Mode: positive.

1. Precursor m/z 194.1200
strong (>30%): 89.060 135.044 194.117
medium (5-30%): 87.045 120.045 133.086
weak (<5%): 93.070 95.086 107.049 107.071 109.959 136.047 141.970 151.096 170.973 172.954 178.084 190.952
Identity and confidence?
Ion formula C11H16NO2+; adduct and structure open. (p = 0.92). tR 0.7 min.
Fragment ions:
- 87.045 = C4H7O2+ loss of C7H9N
- 95.086 = C7H11+ loss of C4H5NO2
- 107.049 = C7H7O+ loss of C4H9NO
- 120.045 = C7H6NO+ loss of C4H10O
- 135.044 = C8H7O2+ loss of C3H9N
- 194.117 = C11H16NO2+ precursor

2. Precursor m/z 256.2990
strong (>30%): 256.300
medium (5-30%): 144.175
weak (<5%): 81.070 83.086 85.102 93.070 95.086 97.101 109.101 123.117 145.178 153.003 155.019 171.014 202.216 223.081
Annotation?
Ion formula C17H38N+; adduct and structure open. (p = 1.00). tR 5.1 min.
Fragment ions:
- 83.086 = C6H11+ loss of C11H27N
- 85.102 = C6H13+ loss of C11H25N
- 97.101 = C7H13+ loss of C10H25N
- 144.175 = C9H22N+ loss of C8H16
- 256.300 = C17H38N+ precursor

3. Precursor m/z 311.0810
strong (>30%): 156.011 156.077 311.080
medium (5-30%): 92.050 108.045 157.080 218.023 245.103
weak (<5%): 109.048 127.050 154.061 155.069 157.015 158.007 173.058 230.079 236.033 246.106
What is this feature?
Sulfadimethoxine, C12H14N4O4S, [M+H]+, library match (level 2). SMILES COc1cc(NS(=O)(=O)c2ccc(N)cc2)nc(OC)n1 Could also be Sulfadoxine (COc1ncnc(NS(=O)(=O)c2ccc(N)cc2)c1OC). Compound class: Benzenoids > Benzene and substituted derivatives. tR 3.1 min.
Fragment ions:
- 92.050 = C6H6N+
- 108.045 = C6H6NO+
- 127.050 = C5H7N2O2+ loss of C7H8N2O2S
- 154.061 = C6H8N3O2+ loss of C6H7NO2S
- 156.011 = C6H6NO2S+ loss of C6H9N3O2
- 156.077 = C6H10N3O2+ loss of C6H5NO2S
- 218.023 = C6H8N3O4S+ loss of C6H7N
- 245.103 = C12H13N4O2+ loss of H2O2S
- 311.080 = C12H15N4O4S+ precursor

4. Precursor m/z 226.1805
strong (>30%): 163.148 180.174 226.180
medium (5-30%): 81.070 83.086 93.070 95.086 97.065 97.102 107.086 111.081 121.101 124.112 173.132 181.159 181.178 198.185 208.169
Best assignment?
Level 3: related to the [M+H-H2O]+ ion of Brassylic acid, O=C(O)CCCCCCCCCCCC(=O)O, with +HN -O (-0.9840 Da). 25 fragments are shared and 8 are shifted. Ion formula C13H24NO2+. Reads as O replaced by NH (such as acid to amide). The link is tentative. tR 3.7 min.
Fragment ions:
- 81.070 = C6H9+ loss of C7H15NO2
- 83.086 = C6H11+ loss of C7H13NO2
- 93.070 = C7H9+ loss of C6H15NO2
- 95.086 = C7H11+ loss of C6H13NO2
- 97.065 = C6H9O+ loss of C7H15NO
- 97.102 = C7H13+ loss of C6H11NO2
- 107.086 = C8H11+ loss of C5H13NO2
- 111.081 = C7H11O+ loss of C6H13NO
- 121.101 = C9H13+ loss of C4H11NO2
- 124.112 = C8H14N+ loss of C5H10O2
- 163.148 = C12H19+ loss of CH5NO2
- 173.132 = C13H17+ loss of 2 H2O + NH3
- 180.174 = C12H22N+ loss of CH2O2
- 181.159 = C12H21O+ loss of CH3NO
- 208.169 = C13H22NO+ loss of H2O
- 226.180 = C13H24NO2+ precursor

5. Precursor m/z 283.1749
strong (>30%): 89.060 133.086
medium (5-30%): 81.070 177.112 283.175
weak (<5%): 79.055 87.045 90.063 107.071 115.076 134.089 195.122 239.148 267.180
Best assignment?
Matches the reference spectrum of Hexaethylene glycol. Formula C12H26O7, ion [M+H]+, structure OCCOCCOCCOCCOCCOCCO. tR 2.0 min.
Fragment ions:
- 87.045 = C4H7O2+ loss of C8H20O5
- 89.060 = C4H9O2+ loss of C8H18O5
- 195.122 = C8H19O5+ loss of C4H8O2
- 239.148 = C10H23O6+ loss of C2H4O
- 283.175 = C12H27O7+ precursor

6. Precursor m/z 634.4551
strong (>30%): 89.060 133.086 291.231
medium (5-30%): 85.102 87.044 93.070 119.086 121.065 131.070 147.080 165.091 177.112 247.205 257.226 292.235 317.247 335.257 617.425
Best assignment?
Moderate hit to Nonoxynol-9, CCCCCCCCCc1ccc(OCCOCCOCCOCCOCCOCCOCCOCCOCCO)cc1; C33H60O10 as [M+NH4]+. The formula is firmer than the structure. tR 5.4 min.
Fragment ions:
- 85.102 = C6H13+
- 87.044 = C4H7O2+
- 89.060 = C4H9O2+
- 93.070 = C7H9+
- 119.086 = C9H11+
- 121.065 = C8H9O+
- 131.070 = C6H11O3+
- 147.080 = C10H11O+
- 165.091 = C10H13O2+
- 247.205 = C17H27O+
- 291.231 = C19H31O2+
- 335.257 = C21H35O3+
- 617.425 = C33H61O10+ loss of NH3

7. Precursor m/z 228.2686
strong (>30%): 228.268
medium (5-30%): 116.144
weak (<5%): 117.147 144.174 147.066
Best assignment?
Ion formula C15H34N+; adduct and structure open. Class: Organonitrogen compounds. (p = 1.00). tR 6.9 min.
Fragment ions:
- 116.144 = C7H18N+ loss of C8H16
- 228.268 = C15H34N+ precursor

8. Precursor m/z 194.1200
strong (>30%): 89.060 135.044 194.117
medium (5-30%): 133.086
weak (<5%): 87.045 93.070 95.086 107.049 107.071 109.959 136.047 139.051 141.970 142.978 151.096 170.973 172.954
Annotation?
Ion formula C11H16NO2+; adduct and structure open. (p = 0.92). tR 1.0 min.
Fragment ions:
- 87.045 = C4H7O2+ loss of C7H9N
- 107.049 = C7H7O+ loss of C4H9NO
- 135.044 = C8H7O2+ loss of C3H9N
- 194.117 = C11H16NO2+ precursor

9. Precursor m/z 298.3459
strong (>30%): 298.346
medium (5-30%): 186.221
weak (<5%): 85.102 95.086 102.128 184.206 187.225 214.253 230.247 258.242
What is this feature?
Ion formula C20H44N+; adduct and structure open. Class: Organonitrogen compounds. (p = 0.97). tR 5.2 min.
Fragment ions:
- 102.128 = C6H16N+ loss of C14H28
- 186.221 = C12H28N+ loss of C8H16
- 298.346 = C20H44N+ precursor

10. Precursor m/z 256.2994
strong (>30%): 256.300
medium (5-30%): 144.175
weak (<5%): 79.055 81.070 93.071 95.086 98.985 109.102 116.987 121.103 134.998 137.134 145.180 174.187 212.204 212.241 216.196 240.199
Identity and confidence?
Ion formula C17H38N+; adduct and structure open. Class: Organonitrogen compounds. (p = 1.00). tR 4.1 min.
Fragment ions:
- 144.175 = C9H22N+ loss of C8H16
- 256.300 = C17H38N+ precursor

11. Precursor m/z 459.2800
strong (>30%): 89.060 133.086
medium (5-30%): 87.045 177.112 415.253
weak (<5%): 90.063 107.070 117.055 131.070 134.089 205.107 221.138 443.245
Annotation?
[M+H]+ of C20H42O11. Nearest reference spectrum decaethylene glycol, OCCOCCOCCOCCOCCOCCOCCOCCOCCOCCO; the fit is partial, so an isomer is as likely. tR 2.5 min.
Fragment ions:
- 87.045 = C4H7O2+
- 89.060 = C4H9O2+
- 107.070 = C4H11O3+
- 131.070 = C6H11O3+
- 221.138 = C10H21O5+
- 415.253 = C18H39O10+ loss of C2H4O

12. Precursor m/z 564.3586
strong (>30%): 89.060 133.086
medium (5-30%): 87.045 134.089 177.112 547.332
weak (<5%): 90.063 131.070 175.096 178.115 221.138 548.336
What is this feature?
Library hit: dodecaethylene glycol; C24H50O13; [M+NH4]+; O(CCOCCOCCOCCOCCOCCO)CCOCCOCCOCCOCCOCCO. tR 2.4 min.
Fragment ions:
- 87.045 = C4H7O2+
- 89.060 = C4H9O2+
- 131.070 = C6H11O3+
- 175.096 = C8H15O4+
- 221.138 = C10H21O5+
- 547.332 = C24H51O13+ loss of NH3

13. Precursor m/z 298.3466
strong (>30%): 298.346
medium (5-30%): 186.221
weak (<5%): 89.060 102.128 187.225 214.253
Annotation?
Ion formula C20H44N+; adduct and structure open. Class: Organonitrogen compounds. (p = 0.97). tR 7.2 min.
Fragment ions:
- 102.128 = C6H16N+ loss of C14H28
- 186.221 = C12H28N+ loss of C8H16
- 298.346 = C20H44N+ precursor

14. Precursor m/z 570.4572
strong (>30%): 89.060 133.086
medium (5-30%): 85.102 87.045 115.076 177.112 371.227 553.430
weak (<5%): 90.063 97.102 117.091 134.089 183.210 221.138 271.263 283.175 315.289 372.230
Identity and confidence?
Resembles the [M+NH4]+ spectrum of Polidocanol (CCCCCCCCCCCCOCCOCCOCCOCCOCCOCCOCCOCCOCCO, m/z 600.4681); the precursor differs by -CH2O. 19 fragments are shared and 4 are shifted. Formula C29H60O9, [M+NH4]+. The scaffold is a hypothesis. tR 5.6 min.
Fragment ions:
- 85.102 = C6H13+
- 87.045 = C4H7O2+
- 89.060 = C4H9O2+
- 97.102 = C7H13+
- 117.091 = C6H13O2+
- 183.210 = C13H27+
- 221.138 = C10H21O5+
- 271.263 = C17H35O2+
- 283.175 = C12H27O7+
- 371.227 = C16H35O9+ loss of C13H29N
- 553.430 = C29H61O9+ loss of NH3

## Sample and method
Source: Homo sapiens
Acquired on: Q Exactive
Preparation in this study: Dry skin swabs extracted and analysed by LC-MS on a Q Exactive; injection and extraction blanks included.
This injection: time: 4 days since placement; clinical group: pre rupture; material: skin swab, left hip (dry swab)
Study: Swabs from Forensics Body Decomposition Project
